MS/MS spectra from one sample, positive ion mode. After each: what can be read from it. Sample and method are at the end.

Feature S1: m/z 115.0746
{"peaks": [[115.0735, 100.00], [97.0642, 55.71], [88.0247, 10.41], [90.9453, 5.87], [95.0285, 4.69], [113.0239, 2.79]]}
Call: Ion C6H11O2+, likely [M+H]+ of C6H10O2; structure open. Estimated probability 0.92. Observed at 47 s.
Possible structures for C6H10O2 [M+H]+ (probability): 27% Gamma-Caprolactone, CCC1CCC(=O)O1; 73% none of these
Assigned peaks: 97.0642 C6H9O+ (loss of H2O)

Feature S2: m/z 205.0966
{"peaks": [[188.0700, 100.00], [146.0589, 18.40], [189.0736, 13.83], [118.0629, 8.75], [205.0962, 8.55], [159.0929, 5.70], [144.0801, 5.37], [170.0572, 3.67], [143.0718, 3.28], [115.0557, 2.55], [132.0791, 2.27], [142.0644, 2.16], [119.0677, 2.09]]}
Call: Putatively Tryptophan (C11H12N2O2, [M+H]+): c1ccc2c(CC(N)C(=O)O)c[nH]c2c1 Alternative with the same formula: O=C(O)CNCc1c[nH]c2ccccc12. Class: Organoheterocyclic compounds / Indoles and derivatives. Observed at 53 s.
Assigned peaks: 132.0791 C9H10N+ (loss of C2H3NO2); 144.0801 C10H10N+ (loss of CH3NO2); 146.0589 C9H8NO+ (loss of C2H5NO); 188.0700 C11H10NO2+ (loss of NH3); 205.0962 C11H13N2O2+ precursor

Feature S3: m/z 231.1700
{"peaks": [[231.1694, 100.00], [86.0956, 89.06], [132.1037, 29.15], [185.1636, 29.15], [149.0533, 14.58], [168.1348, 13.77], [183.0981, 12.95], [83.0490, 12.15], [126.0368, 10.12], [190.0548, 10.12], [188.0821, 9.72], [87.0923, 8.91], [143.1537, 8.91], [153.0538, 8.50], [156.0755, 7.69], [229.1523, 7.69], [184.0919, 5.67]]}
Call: Ion C11H23N2O3+, likely [M+H]+ of C11H22N2O3; structure open. Class: Carboxylic acids and derivatives. Estimated probability 0.96. Observed at 53 s.
Assigned peaks: 83.0490 C5H7O+; 86.0956 C5H12N+; 87.0923 C4H11N2+; 143.1537 C8H19N2+ (loss of C3H4O3); 185.1636 C10H21N2O+ (loss of CH2O2); 231.1694 C11H23N2O3+ precursor

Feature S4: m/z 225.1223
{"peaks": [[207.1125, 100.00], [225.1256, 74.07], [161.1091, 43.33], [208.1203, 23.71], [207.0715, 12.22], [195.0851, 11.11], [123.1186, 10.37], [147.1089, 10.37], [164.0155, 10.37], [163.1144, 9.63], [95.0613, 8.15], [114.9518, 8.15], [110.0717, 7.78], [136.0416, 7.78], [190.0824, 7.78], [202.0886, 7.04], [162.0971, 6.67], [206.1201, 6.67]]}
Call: Unassigned. Observed at 59 s.

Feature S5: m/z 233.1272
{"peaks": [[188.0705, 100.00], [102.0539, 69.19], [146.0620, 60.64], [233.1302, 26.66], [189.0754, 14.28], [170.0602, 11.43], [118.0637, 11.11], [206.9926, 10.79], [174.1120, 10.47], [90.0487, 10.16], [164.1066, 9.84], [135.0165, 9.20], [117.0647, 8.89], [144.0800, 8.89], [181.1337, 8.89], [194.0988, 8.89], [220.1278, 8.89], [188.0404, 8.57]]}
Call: Ion C13H17N2O2+, likely [M+H]+ of C13H16N2O2; structure open. Class: Indoles and derivatives. Estimated probability 0.93. Observed at 75 s.
Possible structures for C13H16N2O2 [M+H]+ (probability): 53% 2-(dimethylamino)-3-(1H-indol-3-yl)propanoic acid, CN(C)C(Cc1c[nH]c2ccccc12)C(=O)O; 47% none of these
Assigned peaks: 102.0539 C4H8NO2+; 117.0647 C4H9N2O2+; 118.0637 C8H8N+; 144.0800 C10H10N+ (loss of C3H7NO2); 164.1066 C10H14NO+ (loss of C3H3NO); 170.0602 C11H8NO+ (loss of C2H9NO); 188.0705 C11H10NO2+ (loss of C2H7N); 233.1302 C13H17N2O2+ precursor

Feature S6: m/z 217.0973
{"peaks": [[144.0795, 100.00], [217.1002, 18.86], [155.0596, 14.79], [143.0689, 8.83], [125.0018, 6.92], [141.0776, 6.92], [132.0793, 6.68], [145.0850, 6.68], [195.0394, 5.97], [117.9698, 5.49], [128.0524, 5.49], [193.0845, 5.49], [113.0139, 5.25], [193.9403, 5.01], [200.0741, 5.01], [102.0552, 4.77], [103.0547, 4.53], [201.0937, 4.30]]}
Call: Ion C12H13N2O2+, likely [M+H]+ of C12H12N2O2; structure open. Class: Indoles and derivatives. Estimated probability 0.91. Observed at 87 s.
Assigned peaks: 102.0552 C4H8NO2+; 103.0547 C8H7+; 132.0793 C9H10N+ (loss of C3H3NO2); 144.0795 C10H10N+ (loss of C2H3NO2); 155.0596 C10H7N2+ (loss of C2H6O2)

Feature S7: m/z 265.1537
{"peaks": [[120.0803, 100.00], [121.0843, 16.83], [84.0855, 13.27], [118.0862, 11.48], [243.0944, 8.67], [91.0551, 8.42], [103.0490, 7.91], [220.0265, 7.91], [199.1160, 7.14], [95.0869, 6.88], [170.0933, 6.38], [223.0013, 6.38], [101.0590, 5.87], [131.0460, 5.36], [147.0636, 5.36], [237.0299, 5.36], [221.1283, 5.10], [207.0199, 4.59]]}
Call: Ion C14H21N2O3+, likely [M+H]+ of C14H20N2O3; structure open. Class: Carboxylic acids and derivatives. Estimated probability 0.97. Observed at 90 s.
Possible structures for C14H20N2O3 [M+H]+ (probability): 13% Phenylalanylvaline, CC(C)C(NC(=O)C(N)Cc1ccccc1)C(=O)O; 87% none of these
Assigned peaks: 101.0590 C5H9O2+; 103.0490 C3H7N2O2+; 118.0862 C5H12NO2+; 120.0803 C8H10N+; 221.1283 C12H17N2O2+ (loss of C2H4O)

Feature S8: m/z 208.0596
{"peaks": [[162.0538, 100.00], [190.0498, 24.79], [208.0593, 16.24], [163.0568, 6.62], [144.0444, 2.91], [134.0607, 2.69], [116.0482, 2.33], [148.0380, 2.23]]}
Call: Ion C10H10NO4+, likely [M+H]+ of C10H9NO4; structure open. Estimated probability 0.98. Observed at 92 s.
Possible structures for C10H9NO4 [M+H]+ (probability): 8% 2-(6-hydroxy-2-oxo-1,3-dihydroindol-3-yl)acetic acid, O=C(O)CC1C(=O)Nc2cc(O)ccc21; 7% 2-(7-hydroxy-2-oxo-1,3-dihydroindol-3-yl)acetic acid, O=C(O)CC1C(=O)Nc2c(O)cccc21; 5% 2-(5-hydroxy-2-oxo-1,3-dihydroindol-3-yl)acetic acid, O=C(O)CC1C(=O)Nc2ccc(O)cc21 (in silico); 80% none of these
Assigned peaks: 162.0538 C9H8NO2+ (loss of CH2O2); 190.0498 C10H8NO3+ (loss of H2O); 208.0593 C10H10NO4+ precursor

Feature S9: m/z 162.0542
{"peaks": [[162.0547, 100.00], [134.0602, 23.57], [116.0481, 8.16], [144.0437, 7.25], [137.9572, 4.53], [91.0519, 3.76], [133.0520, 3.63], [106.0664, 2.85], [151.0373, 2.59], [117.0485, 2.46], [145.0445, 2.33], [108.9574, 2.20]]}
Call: Ion formula C9H8NO2+; adduct and structure open. Class: Quinolines and derivatives. May be an in-source fragment. Estimated probability 1.00. Observed at 93 s.
Assigned peaks: 116.0481 C8H6N+ (loss of CH2O2); 133.0520 C8H7NO+•; 134.0602 C8H8NO+ (loss of CO); 144.0437 C9H6NO+ (loss of H2O); 162.0547 C9H8NO2+ precursor

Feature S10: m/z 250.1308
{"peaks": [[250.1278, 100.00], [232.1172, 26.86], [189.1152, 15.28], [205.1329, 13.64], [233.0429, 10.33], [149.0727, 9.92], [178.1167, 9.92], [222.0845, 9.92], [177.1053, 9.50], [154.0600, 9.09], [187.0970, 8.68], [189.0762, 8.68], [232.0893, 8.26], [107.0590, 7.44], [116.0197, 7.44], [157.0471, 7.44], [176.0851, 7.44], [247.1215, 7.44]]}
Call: Not annotated. Observed at 104 s.

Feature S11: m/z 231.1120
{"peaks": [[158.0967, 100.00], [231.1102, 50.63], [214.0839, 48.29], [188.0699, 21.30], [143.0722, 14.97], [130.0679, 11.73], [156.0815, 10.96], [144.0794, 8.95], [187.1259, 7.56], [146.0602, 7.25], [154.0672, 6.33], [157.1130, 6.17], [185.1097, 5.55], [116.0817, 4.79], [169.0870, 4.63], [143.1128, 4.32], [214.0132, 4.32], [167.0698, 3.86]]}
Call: Tentative: Tetrahydroharman-3-carboxylic acid (C13H14N2O2, [M+H]+), CC1NC(C(=O)O)Cc2c1[nH]c1ccccc21, or a close isomer. Observed at 104 s.
Assigned peaks: 143.0722 C10H9N+•; 144.0794 C10H10N+ (loss of C3H5NO2); 146.0602 C9H8NO+ (loss of C4H7NO); 158.0967 C11H12N+ (loss of C2H3NO2); 188.0699 C11H10NO2+ (loss of C2H5N); 214.0839 C13H12NO2+ (loss of NH3); 231.1102 C13H15N2O2+ precursor

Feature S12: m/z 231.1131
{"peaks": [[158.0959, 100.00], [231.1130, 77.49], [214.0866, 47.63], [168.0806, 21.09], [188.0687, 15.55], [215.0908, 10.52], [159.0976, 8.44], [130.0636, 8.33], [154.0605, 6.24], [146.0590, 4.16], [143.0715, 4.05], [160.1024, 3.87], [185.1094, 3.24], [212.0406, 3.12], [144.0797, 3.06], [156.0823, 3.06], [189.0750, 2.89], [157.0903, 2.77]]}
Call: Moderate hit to Tetrahydroharman-3-carboxylic acid, C1c2c([nH]c3ccccc23)C(C)NC1C(=O)O; C13H14N2O2 as [M+H]+. The formula is firmer than the structure. Class: Alkaloids and derivatives > Harmala alkaloids. Observed at 105 s.
Assigned peaks: 130.0636 C9H8N+; 144.0797 C10H10N+ (loss of C3H5NO2); 146.0590 C9H8NO+ (loss of C4H7NO); 158.0959 C11H12N+ (loss of C2H3NO2); 168.0806 C12H10N+ (loss of CH5NO2); 188.0687 C11H10NO2+ (loss of C2H5N); 214.0866 C13H12NO2+ (loss of NH3); 231.1130 C13H15N2O2+ precursor

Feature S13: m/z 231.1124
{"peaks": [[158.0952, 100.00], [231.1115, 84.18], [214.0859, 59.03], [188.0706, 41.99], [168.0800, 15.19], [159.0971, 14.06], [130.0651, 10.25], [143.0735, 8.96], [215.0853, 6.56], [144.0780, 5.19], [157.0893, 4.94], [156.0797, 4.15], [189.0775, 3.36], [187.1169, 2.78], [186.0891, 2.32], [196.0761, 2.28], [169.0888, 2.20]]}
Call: C13H14N2O2, seen as [M+H]+. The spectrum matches Tetrahydroharman-3-carboxylic acid, CC1NC(C(=O)O)Cc2c1[nH]c1ccccc21 (MSI level 2). Observed at 106 s.
Assigned peaks: 130.0651 C9H8N+ indolylmethyl (quinolinium); 158.0952 C11H12N+ (loss of C2H3NO2); 168.0800 C12H10N+ (loss of CH5NO2); 188.0706 C11H10NO2+ (loss of C2H5N); 196.0761 C13H10NO+ (loss of H2O + NH3); 214.0859 C13H12NO2+ (loss of NH3); 231.1115 C13H15N2O2+ precursor

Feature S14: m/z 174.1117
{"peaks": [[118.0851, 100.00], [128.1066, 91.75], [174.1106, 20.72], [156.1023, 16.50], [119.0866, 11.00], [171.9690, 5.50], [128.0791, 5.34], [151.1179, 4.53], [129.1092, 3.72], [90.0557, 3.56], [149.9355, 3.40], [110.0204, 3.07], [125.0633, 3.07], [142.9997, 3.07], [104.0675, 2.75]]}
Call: Ion C8H16NO3+, likely [M+H]+ of C8H15NO3; structure open. Class: Carboxylic acids and derivatives. Estimated probability 0.99. Observed at 116 s.
Possible structures for C8H15NO3 [M+H]+ (probability): 9% 3-methyl-2-(propanoylamino)butanoic acid, CCC(=O)NC(C(=O)O)C(C)C; 4% 2-(propanoylamino)pentanoic acid, CCCC(NC(=O)CC)C(=O)O; 87% none of these
Assigned peaks: 118.0851 C5H12NO2+ (loss of C3H4O); 128.1066 C7H14NO+ (loss of CH2O2); 156.1023 C8H14NO2+ (loss of H2O); 174.1106 C8H16NO3+ precursor

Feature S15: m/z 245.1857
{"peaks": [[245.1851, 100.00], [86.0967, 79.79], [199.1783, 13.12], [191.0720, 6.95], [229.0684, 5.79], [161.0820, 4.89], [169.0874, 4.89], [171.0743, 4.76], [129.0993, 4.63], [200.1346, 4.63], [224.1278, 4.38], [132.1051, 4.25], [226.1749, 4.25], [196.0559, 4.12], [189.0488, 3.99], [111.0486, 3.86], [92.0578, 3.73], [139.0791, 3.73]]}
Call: Ion C12H25N2O3+, likely [M+H]+ of C12H24N2O3; structure open. Class: Carboxylic acids and derivatives. Estimated probability 0.93. Observed at 128 s.
Possible structures for C12H24N2O3 [M+H]+ (probability): 26% Leucylleucine, CC(C)CC(N)C(=O)NC(CC(C)C)C(=O)O; 14% H-Leu-Ile-OH, CCC(C)C(NC(=O)C(N)CC(C)C)C(=O)O; 7% H-Ile-Leu-OH, CCC(C)C(N)C(=O)NC(CC(C)C)C(=O)O; 5% Isoleucylisoleucine, CCC(C)C(N)C(=O)NC(C(=O)O)C(C)CC; 48% none of these
Assigned peaks: 86.0967 C5H12N+; 199.1783 C11H23N2O+ (loss of CH2O2); 245.1851 C12H25N2O3+ precursor

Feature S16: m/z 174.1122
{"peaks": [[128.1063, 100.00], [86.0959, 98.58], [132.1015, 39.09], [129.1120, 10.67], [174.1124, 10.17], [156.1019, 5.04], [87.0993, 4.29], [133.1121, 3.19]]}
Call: C8H15NO3, seen as [M+H]+. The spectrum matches N-acetyl-l-leucine, CC(=O)NC(CC(C)C)C(=O)O (MSI level 2). Ambiguous: N-Acetyl-D-allo-isoleucine (CCC(C)C(N=C(C)O)C(=O)O) fits too. Belongs to Carboxylic acids and derivatives. Observed at 135 s.
Assigned peaks: 86.0959 C5H12N+ (loss of C3H4O3); 128.1063 C7H14NO+ (loss of CH2O2); 132.1015 C6H14NO2+ (loss of C2H2O); 156.1019 C8H14NO2+ (loss of H2O); 174.1124 C8H16NO3+ precursor

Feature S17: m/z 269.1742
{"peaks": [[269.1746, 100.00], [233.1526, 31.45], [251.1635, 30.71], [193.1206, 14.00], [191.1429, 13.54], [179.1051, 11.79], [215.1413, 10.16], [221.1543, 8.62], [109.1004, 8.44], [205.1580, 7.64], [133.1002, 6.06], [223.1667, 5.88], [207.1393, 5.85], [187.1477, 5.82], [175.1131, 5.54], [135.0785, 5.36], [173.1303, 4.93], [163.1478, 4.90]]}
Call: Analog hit: 14-Hydroxy-Parthenolide | C=C1C(=O)OC2C1CCC(CO)=CCCC1(C)OC21 | [M+H]+ | delta +4.0313 | +H4. 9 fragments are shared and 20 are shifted. That gives C15H24O4 ([M+H]+). The link is tentative. Observed at 140 s.
Assigned peaks: 109.1004 C8H13+; 133.1002 C10H13+; 163.1478 C12H19+; 187.1477 C14H19+ (loss of CH6O4); 191.1429 C13H19O+ (loss of C2H6O3); 193.1206 C12H17O2+ (loss of C3H8O2); 205.1580 C14H21O+ (loss of CH2O2 + H2O); 215.1413 C15H19O+ (loss of 3 H2O); 221.1543 C14H21O2+ (loss of CH4O2); 223.1667 C14H23O2+ (loss of CH2O2); 233.1526 C15H21O2+ (loss of 2 H2O); 251.1635 C15H23O3+ (loss of H2O); 269.1746 C15H25O4+ precursor

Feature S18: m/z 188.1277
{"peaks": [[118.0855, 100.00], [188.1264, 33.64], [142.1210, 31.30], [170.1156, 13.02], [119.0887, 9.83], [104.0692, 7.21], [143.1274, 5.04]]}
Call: Ion C9H18NO3+, likely [M+H]+ of C9H17NO3; structure open. Class: Carboxylic acids and derivatives. Estimated probability 0.98. Observed at 150 s.
Assigned peaks: 104.0692 C4H10NO2+ (loss of C5H8O); 118.0855 C5H12NO2+ (loss of C4H6O); 142.1210 C8H16NO+ (loss of CH2O2); 170.1156 C9H16NO2+ (loss of H2O); 188.1264 C9H18NO3+ precursor

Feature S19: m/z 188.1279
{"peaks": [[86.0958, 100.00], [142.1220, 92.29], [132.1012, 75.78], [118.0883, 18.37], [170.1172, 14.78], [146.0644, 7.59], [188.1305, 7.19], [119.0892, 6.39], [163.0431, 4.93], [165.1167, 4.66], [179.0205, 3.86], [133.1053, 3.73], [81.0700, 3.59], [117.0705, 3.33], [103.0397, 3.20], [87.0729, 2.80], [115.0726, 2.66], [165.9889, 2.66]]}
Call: Ion C9H18NO3+, likely [M+H]+ of C9H17NO3; structure open. Class: Carboxylic acids and derivatives. Estimated probability 0.96. Observed at 152 s.
Assigned peaks: 86.0958 C5H12N+; 132.1012 C6H14NO2+ (loss of C3H4O); 142.1220 C8H16NO+ (loss of CH2O2); 170.1172 C9H16NO2+ (loss of H2O)

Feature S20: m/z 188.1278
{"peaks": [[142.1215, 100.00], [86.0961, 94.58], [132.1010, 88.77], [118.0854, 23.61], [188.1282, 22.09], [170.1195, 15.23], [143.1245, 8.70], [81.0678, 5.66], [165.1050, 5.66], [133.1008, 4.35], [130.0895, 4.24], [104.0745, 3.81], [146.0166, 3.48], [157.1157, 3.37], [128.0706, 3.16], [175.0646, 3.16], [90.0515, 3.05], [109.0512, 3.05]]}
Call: Ion C9H18NO3+, likely [M+H]+ of C9H17NO3; structure open. Class: Carboxylic acids and derivatives. Estimated probability 0.93. Observed at 153 s.
Possible structures for C9H17NO3 [M+H]+ (probability): 20% 4-methyl-2-(propanoylamino)pentanoic acid, CCC(=O)NC(CC(C)C)C(=O)O; 80% none of these
Assigned peaks: 86.0961 C5H12N+; 118.0854 C5H12NO2+ (loss of C4H6O); 132.1010 C6H14NO2+ (loss of C3H4O); 142.1215 C8H16NO+ (loss of CH2O2); 188.1282 C9H18NO3+ precursor

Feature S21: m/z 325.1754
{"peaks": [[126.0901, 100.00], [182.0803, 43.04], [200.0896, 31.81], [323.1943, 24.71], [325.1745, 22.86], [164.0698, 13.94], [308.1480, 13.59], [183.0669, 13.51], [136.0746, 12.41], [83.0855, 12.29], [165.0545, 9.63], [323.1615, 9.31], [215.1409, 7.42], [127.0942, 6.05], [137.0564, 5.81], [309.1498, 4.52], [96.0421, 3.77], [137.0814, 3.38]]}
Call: Ion formula probably C16H25N2O5+. Estimated probability 0.58. Observed at 154 s.
Assigned peaks: 83.0855 C6H11+; 126.0901 C7H12NO+; 136.0746 C8H10NO+; 164.0698 C9H10NO2+; 165.0545 C9H9O3+; 182.0803 C9H12NO3+; 200.0896 C9H14NO4+; 215.1409 C15H19O+; 308.1480 C16H22NO5+ (loss of NH3); 325.1745 C16H25N2O5+ precursor

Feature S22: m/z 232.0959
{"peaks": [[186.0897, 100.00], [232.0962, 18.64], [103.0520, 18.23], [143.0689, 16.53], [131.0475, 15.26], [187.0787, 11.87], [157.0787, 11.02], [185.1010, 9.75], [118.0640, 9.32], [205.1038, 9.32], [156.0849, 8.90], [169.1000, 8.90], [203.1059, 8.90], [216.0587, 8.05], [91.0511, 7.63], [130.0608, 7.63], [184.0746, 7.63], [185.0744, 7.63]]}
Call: Ion formula C13H14NO3+; adduct and structure open. Estimated probability 0.93. Observed at 155 s.
Assigned peaks: 118.0640 C8H8N+; 131.0475 C9H7O+; 143.0689 C7H11O3+ (loss of C6H3N); 184.0746 C12H10NO+ (loss of CH4O2); 186.0897 C12H12NO+ (loss of CH2O2); 232.0962 C13H14NO3+ precursor

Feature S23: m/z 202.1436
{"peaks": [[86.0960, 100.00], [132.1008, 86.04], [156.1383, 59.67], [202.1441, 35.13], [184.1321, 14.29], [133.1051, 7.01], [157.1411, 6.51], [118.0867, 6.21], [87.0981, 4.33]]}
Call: Ion C10H20NO3+, likely [M+H]+ of C10H19NO3; structure open. Estimated probability 0.83. Observed at 164 s.
Possible structures for C10H19NO3 [M+H]+ (probability): 6% 3-methyl-2-(2-methylpropanoylamino)pentanoic acid, CCC(C)C(NC(=O)C(C)C)C(=O)O; 4% C4:0 N-Acyl Leucine, CCCC(=O)NC(CC(C)C)C(=O)O; 90% none of these
Assigned peaks: 86.0960 C5H12N+; 118.0867 C5H12NO2+ (loss of C5H8O); 132.1008 C6H14NO2+ (loss of C4H6O); 156.1383 C9H18NO+ (loss of CH2O2); 184.1321 C10H18NO2+ (loss of H2O); 202.1441 C10H20NO3+ precursor

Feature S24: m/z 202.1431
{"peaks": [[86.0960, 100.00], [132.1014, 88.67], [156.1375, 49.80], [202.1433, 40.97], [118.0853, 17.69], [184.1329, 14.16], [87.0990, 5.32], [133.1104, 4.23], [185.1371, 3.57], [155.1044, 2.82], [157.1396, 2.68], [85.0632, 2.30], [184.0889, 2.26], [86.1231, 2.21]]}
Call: Ion C10H20NO3+, likely [M+H]+ of C10H19NO3; structure open. Class: Carboxylic acids and derivatives. Estimated probability 0.82. Observed at 165 s.
Possible structures for C10H19NO3 [M+H]+ (probability): 6% 3-methyl-2-(2-methylpropanoylamino)pentanoic acid, CCC(C)C(NC(=O)C(C)C)C(=O)O; 4% C4:0 N-Acyl Leucine, CCCC(=O)NC(CC(C)C)C(=O)O; 90% none of these
Assigned peaks: 86.0960 C5H12N+; 118.0853 C5H12NO2+ (loss of C5H8O); 132.1014 C6H14NO2+ (loss of C4H6O); 156.1375 C9H18NO+ (loss of CH2O2); 184.1329 C10H18NO2+ (loss of H2O); 202.1433 C10H20NO3+ precursor

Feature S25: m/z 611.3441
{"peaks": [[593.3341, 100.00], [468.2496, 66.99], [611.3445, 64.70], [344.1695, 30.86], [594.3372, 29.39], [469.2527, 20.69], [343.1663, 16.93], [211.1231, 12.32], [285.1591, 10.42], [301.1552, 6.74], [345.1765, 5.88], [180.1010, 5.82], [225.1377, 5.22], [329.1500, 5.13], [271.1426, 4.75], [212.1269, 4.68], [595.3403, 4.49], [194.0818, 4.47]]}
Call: Ion C33H47N4O7+, likely [M+H]+ of C33H46N4O7; structure open. Class: Tetrapyrroles and derivatives. Estimated probability 0.97. Observed at 167 s.
Assigned peaks: 180.1010 C10H14NO2+; 194.0818 C10H12NO3+; 211.1231 C14H15N2+; 225.1377 C15H17N2+; 271.1426 C16H19N2O2+; 285.1591 C17H21N2O2+; 344.1695 C16H26NO7+; 345.1765 C14H25N4O6+; 593.3341 C33H45N4O6+ (loss of H2O); 611.3445 C33H47N4O7+ precursor

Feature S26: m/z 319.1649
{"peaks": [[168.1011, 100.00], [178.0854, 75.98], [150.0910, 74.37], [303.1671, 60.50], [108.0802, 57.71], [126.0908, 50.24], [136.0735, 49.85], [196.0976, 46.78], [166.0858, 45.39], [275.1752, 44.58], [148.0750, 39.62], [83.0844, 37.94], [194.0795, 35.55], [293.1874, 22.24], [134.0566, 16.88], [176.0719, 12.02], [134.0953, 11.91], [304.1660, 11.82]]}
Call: Ion formula probably C17H23N2O4+. Estimated probability 0.72. Observed at 168 s.
Assigned peaks: 83.0844 C6H11+; 108.0802 C7H10N+; 126.0908 C7H12NO+; 134.0953 C9H12N+; 148.0750 C9H10NO+; 150.0910 C9H12NO+; 166.0858 C9H12NO2+; 168.1011 C9H14NO2+; 178.0854 C10H12NO2+; 194.0795 C10H12NO3+; 196.0976 C13H12N2+•; 275.1752 C16H23N2O2+ (loss of CO2)

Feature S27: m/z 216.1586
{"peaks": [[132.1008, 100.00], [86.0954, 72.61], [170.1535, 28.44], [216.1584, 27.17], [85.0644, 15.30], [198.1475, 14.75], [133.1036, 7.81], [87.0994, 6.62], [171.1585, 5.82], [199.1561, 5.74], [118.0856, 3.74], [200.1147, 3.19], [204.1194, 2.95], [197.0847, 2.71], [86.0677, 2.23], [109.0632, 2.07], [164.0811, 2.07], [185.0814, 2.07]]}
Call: Ion C11H22NO3+, likely [M+H]+ of C11H21NO3; structure open. Class: Carboxylic acids and derivatives. Estimated probability 0.97. Observed at 177 s.
Possible structures for C11H21NO3 [M+H]+ (probability): 5% 4-methyl-2-(3-methylbutanoylamino)pentanoic acid, CC(C)CC(=O)NC(CC(C)C)C(=O)O (in silico); 5% 4-methyl-2-(2-methylbutanoylamino)pentanoic acid, CCC(C)C(=O)NC(CC(C)C)C(=O)O; 90% none of these
Assigned peaks: 85.0644 C5H9O+; 86.0954 C5H12N+; 132.1008 C6H14NO2+ (loss of C5H8O); 170.1535 C10H20NO+ (loss of CH2O2); 198.1475 C11H20NO2+ (loss of H2O); 216.1584 C11H22NO3+ precursor

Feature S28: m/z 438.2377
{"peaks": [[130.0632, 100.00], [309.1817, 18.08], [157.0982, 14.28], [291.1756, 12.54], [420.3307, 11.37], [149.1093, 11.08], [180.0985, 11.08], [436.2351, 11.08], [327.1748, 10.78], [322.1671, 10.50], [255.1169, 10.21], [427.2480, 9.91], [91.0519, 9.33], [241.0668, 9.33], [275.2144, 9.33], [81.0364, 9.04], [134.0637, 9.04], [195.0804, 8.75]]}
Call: No annotation. Observed at 182 s.

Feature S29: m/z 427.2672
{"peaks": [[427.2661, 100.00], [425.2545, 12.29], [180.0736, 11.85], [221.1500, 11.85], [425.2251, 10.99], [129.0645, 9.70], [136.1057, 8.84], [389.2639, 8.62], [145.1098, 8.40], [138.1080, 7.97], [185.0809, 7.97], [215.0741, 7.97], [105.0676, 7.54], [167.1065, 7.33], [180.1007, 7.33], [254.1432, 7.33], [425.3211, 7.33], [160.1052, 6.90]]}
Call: No annotation. Observed at 185 s.
